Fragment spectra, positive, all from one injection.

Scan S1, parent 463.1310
(149.038 11)
(190.996 10)
(207.030 13) = C5H10F3O3S+
(209.010 20)
(223.063 53)
(224.059 9)
(225.041 100)
(226.040 13)
(227.020 30)
(266.999 10)
(268.006 7)
(268.976 9)
(283.034 16)
(285.010 16)
(299.062 78)
(300.058 24)
(355.065 13)
(373.117 9)
Call: The ion is C23H22F3N2O3S+. Observed at 5.9 min.

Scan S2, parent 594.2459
(86.088 10)
(127.081 16)
(132.097 10)
(138.049 100)
(155.076 18)
(202.049 32)
(213.085 10)
(219.077 79)
(256.127 10)
(284.122 9)
(348.123 37)
(358.160 11) = C15H24N3O7+
(376.172 37)
(463.150 59)
(464.156 12)
(530.248 18)
(576.236 14) = C23H38N5O10S+ loss of H2O
(594.247 74) = precursor
Call: Likely formula C23H39N5O11S ([M+H]+, ion C23H40N5O11S+). Observed at 1.3 min.

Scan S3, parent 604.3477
(86.088 11)
(110.065 39)
(116.064 21)
(138.061 28)
(166.057 99)
(183.146 35)
(211.141 49) = C9H17N5O+•
(229.152 23)
(251.149 16)
(279.145 56)
(326.208 85)
(327.209 12)
(376.199 15) = C18H26N5O4+
(489.284 63)
(490.286 20)
(586.336 22) = C29H44N7O6+ loss of H2O
(602.365 15)
(604.348 100) = precursor
Call: Likely formula C29H45N7O7 ([M+H]+, ion C29H46N7O7+). Observed at 2.7 min.

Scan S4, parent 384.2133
(84.072 4)
(85.057 8)
(86.087 8)
(154.082 15) = C3H12N3O4+
(155.079 5)
(169.129 5)
(215.137 66) = C10H19N2O3+
(216.138 4)
(225.161 4) = C12H21N2O2+
(239.140 27) = C12H19N2O3+
(239.260 4)
(240.141 5)
(267.133 100) = C13H19N2O4+
(268.132 13) = C17H18NO2+
(269.138 4)
(272.160 6) = C12H22N3O4+
(338.210 17)
(382.283 4)
Call: Likely formula C18H29N3O6 ([M+H]+, ion C18H30N3O6+). Observed at 2.9 min.

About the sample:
Source given for the study: Homo sapiens
Mass spectrometer: maXis
Medium: tryptic soy broth
Setting: aerobic
Extract: SPE, 100% methanol elution
Method: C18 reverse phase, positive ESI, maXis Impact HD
Strain: Enterococcus faecium TX1330
Material: culture supernatant
Project: HMP cultures full set
Tags: bacteria, cultures, gut
